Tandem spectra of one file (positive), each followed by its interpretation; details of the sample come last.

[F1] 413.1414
74.060 | 2 C3H8NO+
120.065 | 19 C4H10NO3+ (piece *NC(C(=O)O)C(C)O)
136.062 | 100 C5H6N5+ protonated adenine
137.066 | 2
162.041 | 83 C6H4N5O+
163.045 | 2
281.099 | 65 C10H13N6O4+ (piece *n1cnc2c(NC(=O)NC(C(=O)O)C(C)O)ncnc21)
282.101 | 4
-> [M+H]+, C15H20N6O8, CC(O)C(NC(=O)Nc1ncnc2c1ncn2C1OC(CO)C(O)C1O)C(=O)O, N6-Threonylcarbamoyladenosine [level 2] No standard was run, so an isomer is possible. Observed at 1.7 min.

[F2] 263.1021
70.065 | 3
116.070 | 24 C5H10NO2+
120.081 | 20 C8H10N+
121.065 | 3
130.065 | 12 C9H8N+
132.044 | 2
149.060 | 3
157.076 | 100 C10H9N2+
158.060 | 16 C10H8NO+
158.080 | 4
175.087 | 54 C10H11N2O+
176.090 | 3
185.081 | 3
199.086 | 3
203.081 | 23 C11H11N2O2+
217.097 | 7 C12H13N2O2+
221.092 | 23 C11H13N2O3+
245.092 | 9 C13H13N2O3+
263.102 | 3 precursor
-> Composition C13H15N2O4+; not identified further. Class: Indoles and derivatives. Observed at 1.9 min.

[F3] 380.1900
72.081 | 8
81.070 | 14 C6H9+
93.070 | 16 C7H9+
100.076 | 86
107.085 | 79 C8H11+
109.101 | 16 C8H13+
114.066 | 18
120.044 | 14
123.117 | 82 C9H15+
133.101 | 21 C10H13+
141.018 | 13 C6H5O4+
149.096 | 13 C10H13O+
151.112 | 100 C10H15O+
159.092 | 12
167.106 | 16 C10H15O2+
169.086 | 13 C9H13O3+
169.121 | 34
169.134 | 45
187.096 | 18 C9H15O4+
187.133 | 8 C10H19O3+
188.070 | 36 C11H10NO2+
205.097 | 21
216.088 | 85
217.092 | 28
246.099 | 14
271.097 | 11
286.093 | 44
287.095 | 20
-> Composition C16H30NO9+; not identified further. Observed at 2.0 min.

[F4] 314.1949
60.081 | 18 C3H10N+
85.028 | 100 C4H5O2+
86.032 | 2
87.044 | 8 C4H7O2+
89.060 | 23 C4H9O2+
91.054 | 3
93.070 | 21 C7H9+
103.039 | 30 C4H7O3+
107.085 | 7 C8H11+
131.070 | 6 C6H11O3+
133.086 | 10 C6H13O3+
135.080 | 13 C9H11O+
144.102 | 4 C7H14NO2+
147.065 | 3
149.060 | 2
153.091 | 21 C9H13O2+
175.096 | 3
177.112 | 4
237.112 | 9 C13H17O4+
255.122 | 4 C13H19O5+
297.154 | 7
314.195 | 78 precursor
-> Lipid: CAR 9:2;O (C16H27NO5, [M+H]+). Observed at 1.6 min.

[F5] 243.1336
69.070 | 19 C5H9+
83.060 | 7 C4H7N2+
84.044 | 21 C4H6NO+
84.081 | 3
85.028 | 7 C4H5O2+
97.065 | 9 C6H9O+
101.071 | 9 C4H9N2O+
114.066 | 5
114.091 | 15 C6H12NO+
129.066 | 20 C5H9N2O2+
130.050 | 100 C5H8NO3+
131.053 | 12
135.100 | 2
147.076 | 25 C5H11N2O3+
150.055 | 3
164.082 | 5
180.102 | 2
185.081 | 2
196.060 | 6
197.129 | 3
198.113 | 2
202.047 | 5
212.085 | 11
226.107 | 11 C11H16NO4+
243.134 | 13 precursor
-> C11H19N2O4+; most likely C11H18N2O4 as [M+H]+. No structure assigned. Observed at 1.4 min.

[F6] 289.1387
61.040 | 4
69.070 | 3
70.029 | 19 C3H4NO+
83.060 | 2
84.044 | 6 C4H6NO+
84.081 | 2
85.028 | 7 C4H5O2+
86.096 | 100 C5H12N+
87.100 | 3
88.039 | 19 C3H6NO2+
97.065 | 3
102.055 | 3
114.091 | 5 C6H12NO+
129.066 | 8 C5H9N2O2+
130.050 | 52 C5H8NO3+
131.052 | 4
132.102 | 31 C6H14NO2+
147.076 | 6 C5H11N2O3+
155.118 | 6 C8H15N2O+
158.045 | 13 C6H8NO4+
183.113 | 3
184.097 | 3
201.123 | 17 C9H17N2O3+
225.123 | 7 C11H17N2O3+
226.107 | 4 C11H16NO4+
243.134 | 10 C11H19N2O4+
244.137 | 2
247.129 | 7 C10H19N2O5+
-> C12H21N2O6+; most likely C12H20N2O6 as [M+H]+. No structure assigned. Class: Carboxylic acids and derivatives. Observed at 1.8 min.

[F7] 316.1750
60.081 | 15 C3H10N+
81.070 | 12 C6H9+
85.028 | 100 C4H5O2+
86.032 | 2
91.054 | 2
95.049 | 2
109.065 | 20 C7H9O+
127.075 | 9 C7H11O2+
137.060 | 50 C8H9O2+
144.102 | 6 C7H14NO2+
155.070 | 30 C8H11O3+
173.081 | 14 C8H13O4+
211.097 | 3
239.091 | 10 C12H15O5+
257.102 | 12 C12H17O6+
316.175 | 81 precursor
-> Lipid: CAR 8:2;O2 (C15H25NO6, [M+H]+). Observed at 1.5 min.

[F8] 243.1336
69.070 | 12 C5H9+
83.060 | 3
84.044 | 81 C4H6NO+
86.096 | 100 C5H12N+
87.100 | 2
97.065 | 3
101.071 | 2
114.091 | 6 C6H12NO+
119.086 | 3 C9H11+
129.066 | 45 C5H9N2O2+
130.050 | 45
132.102 | 42 C6H14NO2+
147.076 | 8
161.096 | 4
165.091 | 3
169.133 | 5 C9H17N2O+
179.106 | 2
189.091 | 2
197.128 | 84 C10H17N2O2+
198.131 | 3
243.134 | 8 precursor
-> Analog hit: Pyroglutamylvaline | CC(C)C(NC(=O)C1CCC(=O)N1)C(=O)O | [M+H]+ | delta +14.0157 | +CH2. So [M+H]+ of C11H18N2O4. The formula is firmer than the structure. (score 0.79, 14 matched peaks). Observed at 1.9 min.

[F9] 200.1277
55.055 | 22 C4H7+
74.097 | 25 C4H12N+
76.039 | 21 C2H6NO2+
79.054 | 19 C6H7+
81.070 | 19 C6H9+
85.028 | 16 C4H5O2+
91.054 | 26 C7H7+
93.070 | 60 C7H9+
95.085 | 26 C7H11+
97.101 | 22 C7H13+
116.997 | 22
119.085 | 30 C9H11+
121.065 | 16 C8H9O+
123.080 | 20 C8H11O+
125.096 | 19 C8H13O+
127.039 | 27 C6H7O3+
135.007 | 26
135.080 | 41 C9H11O+
137.060 | 21 C8H9O2+
137.096 | 38 C9H13O+
153.091 | 25 C9H13O2+
155.106 | 19 C9H15O2+
163.087 | 27
165.091 | 29 C10H13O2+
181.098 | 20
182.117 | 79 C10H16NO2+
183.065 | 18
200.128 | 100 precursor
-> Composition C10H18NO3+; not identified further. Observed at 1.7 min.

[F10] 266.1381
60.081 | 6 C3H10N+ protonated trimethylamine
85.028 | 100 C4H5O2+ acylcarnitine marker
105.033 | 7 C7H5O+ benzoyl
130.050 | 7
144.102 | 2 C7H14NO2+
207.065 | 17 C11H11O4+ (piece *CC(CC(=O)O)OC(=O)c1ccccc1)
266.138 | 25 precursor
-> [M]+ of Benzoyl-carnitine (C14H20NO4); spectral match. C[N+](C)(C)CC(CC(=O)O)OC(=O)c1ccccc1. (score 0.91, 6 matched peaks). Observed at 2.0 min.

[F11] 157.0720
55.055 | 9
69.070 | 6
70.065 | 8 C4H8N+
83.049 | 21
83.085 | 3
84.081 | 3
86.072 | 5 C3H8N3+
93.070 | 6
97.028 | 3
97.065 | 7
98.060 | 15
104.082 | 3
110.071 | 15
111.044 | 3
111.055 | 6
111.081 | 5
112.076 | 14
112.112 | 4
114.066 | 100 C4H8N3O+
115.050 | 4
115.069 | 3
116.070 | 10
128.070 | 3
135.007 | 4
139.075 | 5
140.045 | 4
140.070 | 5
157.072 | 7 precursor
-> Composition C5H9N4O2+; not identified further. Observed at 1.7 min.

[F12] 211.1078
61.040 | 5
68.050 | 1
70.065 | 26 C4H8N+
81.034 | 1
86.060 | 13 C4H8NO+
91.054 | 6 C7H7+
93.070 | 1
98.060 | 5 C5H8NO+
111.044 | 2 C6H7O2+
114.055 | 8 C5H8NO2+
119.085 | 1
125.071 | 1
133.101 | 1
134.012 | 1
137.060 | 1
147.080 | 1
147.092 | 1
152.071 | 1
164.060 | 1
164.082 | 2
165.090 | 1
165.103 | 1
168.946 | 1
169.097 | 1
193.097 | 1
194.093 | 2
203.035 | 2
211.108 | 100 precursor
-> Composition C10H15N2O3+; not identified further. Class: Carboxylic acids and derivatives. Observed at 1.5 min.
Possible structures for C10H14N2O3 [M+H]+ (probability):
28% Cyclic-Pro-hyp, O=C1C2CC(O)CN2C(=O)C2CCCN12
4% Pelopurin A, O=C1C2CCCN2C(=O)C2(O)CCCN12
4% O=C1C2C(O)CCN2C(=O)C2CCCN12 (in silico)
64% none of these

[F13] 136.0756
79.054 | 4
81.070 | 2
91.054 | 100 C7H7+
92.057 | 3
93.070 | 26 C7H9+
95.049 | 3
107.086 | 16
109.065 | 3
118.065 | 3
119.049 | 3
136.076 | 25 precursor
-> Composition C8H10NO+; not identified further. Observed at 1.5 min.

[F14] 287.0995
60.081 | 2 C3H10N+
61.040 | 1
67.055 | 1
84.081 | 1 C5H10N+
85.028 | 4 C4H5O2+
85.065 | 13 C5H9O+
123.053 | 17 C4H8N2NaO+
124.037 | 1 C4H7NNaO2+
127.075 | 2 C7H11O2+
130.050 | 3 C5H8NO3+ (piece *C(CCC(N)=O)C(=O)O)
142.123 | 3
145.086 | 1 C7H13O3+
147.076 | 1 C5H11N2O3+ (piece *NC(CCC(N)=O)C(=O)O)
151.048 | 7 C5H8N2NaO2+
152.032 | 9 C5H7NNaO3+
159.042 | 2 C8H8NaO2+
169.058 | 7 C5H10N2NaO3+
181.133 | 1
199.144 | 2
229.107 | 2
241.095 | 1 C12H14N2NaO2+
241.155 | 1
242.079 | 4 C12H13NNaO3+
243.134 | 1
269.090 | 1 C13H14N2NaO3+
270.073 | 22 C13H13NNaO4+
271.076 | 1
287.100 | 100 precursor
-> C13H16N2O4, seen as [M+Na]+; assigned to Phenylacetylglutamine, NC(=O)CCC(NC(=O)Cc1ccccc1)C(=O)O. Class: Carboxylic acids and derivatives. Observed at 1.4 min.
Possible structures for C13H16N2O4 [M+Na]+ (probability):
91% Phenylacetylglutamine, NC(=O)CCC(NC(=O)Cc1ccccc1)C(=O)O
9% none of these

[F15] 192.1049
61.011 | 26 C2H5S+
61.040 | 5
69.070 | 100 C5H9+
70.074 | 2
73.065 | 16 C4H9O+
87.026 | 7 C4H7S+
89.963 | 3
91.054 | 8 C7H7+
97.065 | 26 C6H9O+
101.042 | 2
115.075 | 64 C6H11O2+
129.036 | 3
131.085 | 3
145.101 | 2
146.060 | 17
149.996 | 2
175.079 | 90 C8H15O2S+
176.082 | 4
-> Composition C8H18NO2S+; not identified further. Observed at 1.7 min.

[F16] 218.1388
55.055 | 6 C4H7+
61.040 | 13
62.060 | 14 C2H8NO+
76.040 | 8 C2H6NO2+
83.085 | 11 C6H11+
84.045 | 6 C4H6NO+
91.054 | 7 C7H7+
93.070 | 10 C7H9+
95.049 | 8 C6H7O+
95.085 | 7 C7H11+
107.085 | 6 C8H11+
111.080 | 7 C7H11O+
125.096 | 6 C8H13O+
135.080 | 12 C9H11O+
144.081 | 14
153.091 | 9 C9H13O2+
163.075 | 6
165.091 | 6 C10H13O2+
172.076 | 8
176.070 | 27
177.967 | 6
181.086 | 6
182.117 | 79 C10H16NO2+
183.102 | 5 C10H15O3+
190.086 | 6
200.070 | 5
200.128 | 100 C10H18NO3+
201.130 | 6
-> Tentative composition C10H20NO4+. Observed at 1.7 min.

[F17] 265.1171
83.060 | 5 C4H7N2+
84.044 | 21 C4H6NO+
91.054 | 16 C7H7+ benzyl/tropylium
101.071 | 3 C4H9N2O+
129.066 | 13 C5H9N2O2+
130.050 | 100 C5H8NO3+ (piece *C(CCC(N)=O)C(=O)O)
131.053 | 2
136.076 | 16 C8H10NO+ (piece *NC(=O)Cc1ccccc1)
147.076 | 12 C5H11N2O3+ (piece *NC(CCC(N)=O)C(=O)O)
158.079 | 2
163.002 | 3
248.090 | 4
265.116 | 13 precursor
-> Level 2: Phenylacetylglutamine | C13H16N2O4 | [M+H]+ | NC(=O)CCC(NC(=O)Cc1ccccc1)C(=O)O. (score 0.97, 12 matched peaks). Observed at 1.8 min.

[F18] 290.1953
60.081 | 9 C3H10N+
61.040 | 11
69.070 | 6 C5H9+
70.029 | 13 C3H4NO+
72.081 | 8 C4H10N+
84.044 | 7 C4H6NO+
84.081 | 11 C5H10N+
85.028 | 88 C4H5O2+
86.096 | 100 C5H12N+
87.080 | 6 C5H11O+
87.100 | 13
88.039 | 18 C3H6NO2+
102.055 | 9 C4H8NO2+
128.107 | 18 C7H14NO+
129.066 | 9
130.050 | 38 C5H8NO3+
131.054 | 18
132.102 | 26 C6H14NO2+
143.993 | 11
145.050 | 17 C6H9O4+
147.077 | 7
155.118 | 7
156.102 | 10 C8H14NO2+
158.045 | 11 C6H8NO4+
158.117 | 19 C8H16NO2+
201.123 | 15
244.137 | 8
290.195 | 62 precursor
-> CAR 7:0;O, C14H27NO5, [M+H]+; acylcarnitine by its class-specific fragments. The places of the oxygens and of any double bond are not determined. Observed at 1.8 min.

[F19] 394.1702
59.050 | 59 C3H7O+
61.040 | 5
79.054 | 14 C6H7+
85.029 | 11 C4H5O2+
91.054 | 5 C7H7+
93.070 | 7 C7H9+
95.085 | 6 C7H11+
107.049 | 21 C7H7O+
109.101 | 38 C8H13+
113.023 | 3
119.085 | 13 C9H11+
121.101 | 2
123.044 | 3
123.080 | 3
130.050 | 9
131.034 | 2
137.096 | 41 C9H13O+
141.018 | 45 C6H5O4+
141.091 | 6 C8H13O2+
147.080 | 8 C10H11O+
159.028 | 9 C6H7O5+
165.091 | 100 C10H13O2+
166.094 | 2
183.101 | 31 C10H15O3+
201.075 | 2
201.112 | 3
219.062 | 6
341.124 | 8 C16H21O8+
-> C16H28NO10+; most likely C16H24O10 as [M+NH4]+. No structure assigned. Observed at 1.8 min.

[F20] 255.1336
76.039 | 15 C2H6NO2+
79.054 | 6 C6H7+
81.034 | 11 C5H5O+
81.070 | 29 C6H9+
83.060 | 10 C4H7N2+
84.044 | 22 C4H6NO+
84.081 | 12 C5H10N+
91.054 | 13 C7H7+
101.071 | 9 C4H9N2O+
109.065 | 100 C7H9O+
110.072 | 15
123.055 | 6 C6H7N2O+
126.091 | 20 C7H12NO+
127.039 | 6 C6H7O3+
129.066 | 28 C5H9N2O2+
130.050 | 69 C5H8NO3+
130.086 | 5 C6H12NO2+
134.060 | 18 C8H8NO+
147.076 | 28 C5H11N2O3+
166.032 | 27
166.086 | 9 C9H12NO2+
168.048 | 6
177.029 | 7
188.071 | 6 C11H10NO2+
192.048 | 6
192.101 | 10 C11H14NO2+
219.138 | 6
238.107 | 9 C12H16NO4+
-> C12H19N2O4+; most likely C12H18N2O4 as [M+H]+. No structure assigned. Class: Carboxylic acids and derivatives. Observed at 1.9 min.

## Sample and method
Source: Homo sapiens
Acquired on: Q Exactive
Preparation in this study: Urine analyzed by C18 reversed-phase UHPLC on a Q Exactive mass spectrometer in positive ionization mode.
Clinical group: healthy
Material: urine
Method: C18 RP-UHPLC positive mode, Q Exactive
Data set: SEED Grants - - Urine
Tags: GNPS, Urine, SEED Grants, Metabolomics
